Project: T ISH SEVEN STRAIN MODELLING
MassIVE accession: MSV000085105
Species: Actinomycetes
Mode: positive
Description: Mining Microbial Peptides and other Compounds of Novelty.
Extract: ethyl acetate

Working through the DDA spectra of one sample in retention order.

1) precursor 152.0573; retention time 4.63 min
110.0351,20% "C4H4N3O+"
135.0306,100% "C5H3N4O+"
ID: The ion is C5H6N5O+. Confidence 1.00.

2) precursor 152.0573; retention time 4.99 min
110.0356,15% "C4H4N3O+"
119.0349,5%
124.9939,7%
134.0609,7%
135.0307,100% "C5H3N4O+"
ID: The ion is C5H6N5O+. Confidence 0.98.

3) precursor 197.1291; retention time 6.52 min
135.0921,68% "C8H11N2+"
136.1006,12%
137.1080,100% "C8H13N2+"
138.0924,12%
139.0873,20% "C7H11N2O+"
149.1083,33% "C9H13N2+"
167.1185,41% "C9H15N2O+"
179.1183,57% "C10H15N2O+"
189.8686,7%
197.1278,28% "C10H17N2O2+ precursor"
ID: The ion is C10H17N2O2+. Confidence 1.00.

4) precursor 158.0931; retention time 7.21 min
112.0871,100% "C5H10N3+"
115.0868,14% "C5H11N2O+"
116.0710,6% "C5H10NO2+"
141.0662,12% "C6H9N2O2+"
ID: Ion C6H12N3O2+, likely [M+H]+ of C6H11N3O2; structure open. Confidence 0.93.
Ranked candidates for C6H11N3O2 [M+H]+: 2-amino-5-(cyanoamino)pentanoic acid, N#CNCCCC(N)C(=O)O (39%); NC1=NCCCC(C(=O)O)N1 (10%); something else (51%)

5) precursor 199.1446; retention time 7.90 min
112.0758,11% "C6H10NO+"
114.0914,15% "C6H12NO+"
122.0966,49%
139.1233,15% "C8H15N2+"
140.1073,100%
155.0821,10% "C7H11N2O2+"
157.1337,7% "C8H17N2O+"
171.1496,23% "C9H19N2O+"
181.1338,25%
182.1179,9%
ID: The ion is C10H19N2O2+. Confidence 0.97.

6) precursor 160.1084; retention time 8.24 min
115.0760,17%
118.0865,84% "C5H12NO2+"
118.8817,5%
127.8409,4%
128.0822,100% "C5H10N3O+"
132.0819,12%
142.0876,10%
143.0820,29% "C6H11N2O2+"
143.1551,6%
ID: Ion C6H14N3O2+, likely [M+H]+ of C6H13N3O2; structure open. Confidence 0.99.

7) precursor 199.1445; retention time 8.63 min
112.0756,14% "C6H10NO+"
114.0912,15% "C6H12NO+"
122.0965,59%
139.1232,22% "C8H15N2+"
140.1071,100%
141.0919,7% "C8H13O2+"
142.0865,15% "C7H12NO2+"
151.1232,16% "C9H15N2+"
171.1497,24% "C9H19N2O+"
181.1339,72%
ID: The ion is C10H19N2O2+. Confidence 0.97.

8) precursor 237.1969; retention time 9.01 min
119.0855,13% "C9H11+"
121.1010,5% "C9H13+"
138.1280,13% "C9H16N+"
140.1071,25%
156.1388,5% "C9H18NO+"
161.1327,57% "C12H17+"
178.1592,100% "C12H20N+"
180.1384,60% "C11H18NO+"
219.1857,9% "C14H23N2+"
220.1696,5% "C14H22NO+"
ID: Tentative composition C14H25N2O+. Confidence 0.52.

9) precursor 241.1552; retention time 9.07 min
112.0758,34% "C6H10NO+"
122.0966,32%
130.0865,10%
139.1234,8% "C8H15N2+"
140.1073,45%
164.1074,9% "C10H14NO+"
181.1340,65%
182.1178,22%
199.1445,100% "C10H19N2O2+"
223.1446,18% "C12H19N2O2+"
ID: The ion is C12H21N2O3+. Confidence 0.99.

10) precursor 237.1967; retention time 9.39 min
119.0860,13% "C9H11+"
121.1018,5% "C9H13+"
126.1283,5% "C8H16N+"
138.1284,11% "C9H16N+"
140.1077,26%
161.1333,56% "C12H17+"
178.1600,100% "C12H20N+"
180.1393,63% "C11H18NO+"
219.1864,7% "C14H23N2+"
220.1709,6% "C14H22NO+"
ID: Tentative composition C14H25N2O+. Confidence 0.52.

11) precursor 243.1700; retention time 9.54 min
124.1124,34% "C8H14N+"
125.0965,11% "C8H13O+"
140.1080,6%
142.1230,22% "C8H16NO+"
166.1235,22% "C10H16NO+"
183.1501,55% "C10H19N2O+"
184.1340,31% "C10H18NO2+"
201.1636,6%
225.1605,100% "C12H21N2O2+"
226.1446,17% "C12H20NO3+"
ID: Ion C12H23N2O3+, likely [M+H]+ of C12H22N2O3; structure open. Likely class: Carboxylic acids and derivatives. Confidence 0.94.

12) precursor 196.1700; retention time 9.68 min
119.0859,45% "C9H11+"
121.1015,43% "C9H13+"
138.1281,8% "C9H16N+"
153.9985,7%
161.1331,100% "C12H17+"
164.0711,7%
168.1027,6%
178.0862,5%
178.1597,7% "C12H20N+"
179.1439,9% "C12H19O+"
ID: The ion is C12H22NO+. Confidence 0.99.

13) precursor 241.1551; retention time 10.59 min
112.0754,27% "C6H10NO+"
122.0961,34%
123.0802,6% "C8H11O+"
130.0860,7%
140.1069,34%
164.1068,13% "C10H14NO+"
181.1333,54%
182.1174,20%
199.1438,100% "C10H19N2O2+"
223.1439,15% "C12H19N2O2+"
ID: The ion is C12H21N2O3+. Confidence 0.99.

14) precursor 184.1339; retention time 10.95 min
110.0600,5% "C6H8NO+"
112.0754,7% "C6H10NO+"
124.0754,6% "C7H10NO+"
124.1120,12% "C8H14N+"
125.0960,100% "C8H13O+"
126.0911,7% "C7H12NO+"
142.0865,11% "C7H12NO2+"
142.1227,11% "C8H16NO+"
166.0865,5%
166.1227,27% "C10H16NO+"
ID: The ion is C10H18NO2+. Confidence 0.99.

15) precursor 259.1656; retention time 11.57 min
139.1229,10% "C8H15N2+"
140.1073,30%
165.0241,8%
182.1177,21%
199.1446,51% "C10H19N2O2+"
217.9404,24%
225.1605,9%
235.9507,10%
241.1552,100% "C12H21N2O3+"
242.1177,13%
ID: Ion C12H23N2O4+, likely [M+H]+ of C12H22N2O4; structure open. Confidence 0.81.

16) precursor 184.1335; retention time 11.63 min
124.1120,11% "C8H14N+"
125.0961,100% "C8H13O+"
126.0915,7% "C7H12NO+"
142.0864,9% "C7H12NO2+"
142.1228,12% "C8H16NO+"
166.1228,21% "C10H16NO+"
ID: The ion is C10H18NO2+. Confidence 0.99.

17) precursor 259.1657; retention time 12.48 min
130.0866,6%
140.1072,18%
165.0240,11%
182.1181,24%
199.1444,43% "C10H19N2O2+"
217.9406,27%
225.1599,7%
235.9513,11%
241.1553,100% "C12H21N2O3+"
241.1999,6%
ID: Ion C12H23N2O4+, likely [M+H]+ of C12H22N2O4; structure open. Confidence 0.83.

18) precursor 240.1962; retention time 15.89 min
112.0757,47% "C6H10NO+"
123.1169,51% "C9H15+"
128.1070,21% "C7H14NO+"
152.1436,29% "C10H18N+"
163.1484,100% "C12H19+"
168.1386,17% "C10H18NO+"
170.1178,44% "C9H16NO2+"
180.1750,22% "C12H22N+"
181.1590,96% "C12H21O+"
182.1541,50% "C11H20NO+"
ID: The ion is C14H26NO2+. Confidence 0.95.

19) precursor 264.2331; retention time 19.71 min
117.1593,4%
170.2050,5%
206.1897,21% "C14H24N+"
208.1702,6% "C13H22NO+"
219.1748,100% "C15H23O+"
223.1029,9%
241.1117,25%
246.2210,5% "C17H28N+"
ID: Ion C17H30NO+, likely [M+H]+ of C17H29NO; structure open. Confidence 0.79.
Ranked candidates for C17H29NO [M+H]+: CN(C)Cc1cc(C(C)(C)C)c(O)c(C(C)(C)C)c1 (10%); something else (90%)

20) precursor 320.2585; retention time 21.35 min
149.1330,5% "C11H17+"
167.1437,5% "C11H19O+"
178.1231,6% "C11H16NO+"
179.1436,5% "C12H19O+"
236.1652,7% "C14H22NO2+"
246.2221,6% "C17H28N+"
261.2222,14% "C18H29O+"
262.2173,47% "C17H28NO+"
279.2327,100% "C18H31O2+"
302.2487,14% "C20H32NO+"
ID: The ion is C20H34NO2+. Confidence 0.99.
